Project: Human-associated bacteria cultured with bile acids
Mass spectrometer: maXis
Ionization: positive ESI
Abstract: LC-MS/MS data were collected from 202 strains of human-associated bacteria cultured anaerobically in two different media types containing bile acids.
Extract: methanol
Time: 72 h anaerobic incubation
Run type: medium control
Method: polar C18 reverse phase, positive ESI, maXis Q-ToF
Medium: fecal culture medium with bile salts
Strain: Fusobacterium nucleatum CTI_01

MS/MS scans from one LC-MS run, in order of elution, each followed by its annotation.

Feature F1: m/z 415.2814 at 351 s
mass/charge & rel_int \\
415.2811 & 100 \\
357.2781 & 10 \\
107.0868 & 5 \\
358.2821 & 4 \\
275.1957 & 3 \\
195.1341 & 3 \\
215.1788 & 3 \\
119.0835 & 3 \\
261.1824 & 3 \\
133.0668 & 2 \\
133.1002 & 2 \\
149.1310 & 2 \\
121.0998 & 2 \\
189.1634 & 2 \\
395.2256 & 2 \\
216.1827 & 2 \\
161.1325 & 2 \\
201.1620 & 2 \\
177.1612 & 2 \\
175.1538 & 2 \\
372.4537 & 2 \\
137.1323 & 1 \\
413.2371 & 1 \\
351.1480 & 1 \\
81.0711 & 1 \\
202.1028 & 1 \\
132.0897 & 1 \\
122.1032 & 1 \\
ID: Ion formula C24H40NaO4+; adduct and structure open. Likely class: Steroids and steroid derivatives. May be an in-source fragment.
Peaks:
  133.1002 = C10H13+
  137.1323 = C10H17+
  161.1325 = C12H17+
  189.1634 = C14H21+
  215.1788 = C16H23+
  261.1824 = C15H26NaO2+
  415.2811 = C24H40NaO4+ (precursor)

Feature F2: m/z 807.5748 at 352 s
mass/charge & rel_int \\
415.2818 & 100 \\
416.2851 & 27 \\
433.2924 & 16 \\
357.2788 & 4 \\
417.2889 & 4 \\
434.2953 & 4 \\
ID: Ion formula C48H80NaO8+; adduct and structure open. Likely class: Steroids and steroid derivatives.
Peaks:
  357.2788 = C24H37O2+

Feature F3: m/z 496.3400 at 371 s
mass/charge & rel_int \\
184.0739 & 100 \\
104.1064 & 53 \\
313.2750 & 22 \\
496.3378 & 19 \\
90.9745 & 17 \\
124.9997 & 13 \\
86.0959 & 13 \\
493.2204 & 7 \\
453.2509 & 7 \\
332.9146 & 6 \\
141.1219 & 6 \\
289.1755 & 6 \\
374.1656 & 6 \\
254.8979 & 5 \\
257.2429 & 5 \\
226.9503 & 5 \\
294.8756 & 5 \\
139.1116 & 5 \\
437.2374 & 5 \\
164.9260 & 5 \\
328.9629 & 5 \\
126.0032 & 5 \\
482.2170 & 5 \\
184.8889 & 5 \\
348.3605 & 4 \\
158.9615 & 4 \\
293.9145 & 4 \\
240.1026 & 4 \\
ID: LPC 16:0, C24H50NO7P, [M+H]+; lysophosphatidylcholine by its class-specific fragments.
Peaks:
  86.0959 = C5H12N+
  104.1064 = C5H14NO+
  124.9997 = C2H6O4P+
  139.1116 = C9H15O+
  184.0739 = C5H15NO4P+
  313.2750 = C19H37O3+
  496.3378 = C24H51NO7P+ (precursor)

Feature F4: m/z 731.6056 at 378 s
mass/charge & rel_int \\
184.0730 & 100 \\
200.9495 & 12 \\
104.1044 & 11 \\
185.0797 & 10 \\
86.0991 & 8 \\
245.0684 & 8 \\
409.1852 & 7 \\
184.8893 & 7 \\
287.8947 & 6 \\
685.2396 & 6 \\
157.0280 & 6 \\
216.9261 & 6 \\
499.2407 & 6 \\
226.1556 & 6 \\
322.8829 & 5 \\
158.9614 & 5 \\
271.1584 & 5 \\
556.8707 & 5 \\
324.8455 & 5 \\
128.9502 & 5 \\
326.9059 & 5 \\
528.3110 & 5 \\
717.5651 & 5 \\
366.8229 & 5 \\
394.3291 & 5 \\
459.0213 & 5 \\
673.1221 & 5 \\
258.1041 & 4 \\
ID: sphingomyelin; SM 36:1;O2; C41H83N2O6P; [M+H]+. Sum composition; the individual chains are not resolved.
Peaks:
  184.0730 = C5H15NO4P+
  226.1556 = C9H25NO3P+
  245.0684 = C9H14N2O4P+

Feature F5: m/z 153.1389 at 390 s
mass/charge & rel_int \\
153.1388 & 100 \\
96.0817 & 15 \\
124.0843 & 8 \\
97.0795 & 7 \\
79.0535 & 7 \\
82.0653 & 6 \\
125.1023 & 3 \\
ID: Ion formula C9H17N2+; adduct and structure open. Likely class: Azepanes.
Peaks:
  79.0535 = C6H7+ loss of C3H10N2
  82.0653 = C5H8N+ loss of C4H9N
  96.0817 = C6H10N+ loss of C3H7N
  153.1388 = C9H17N2+ (precursor)
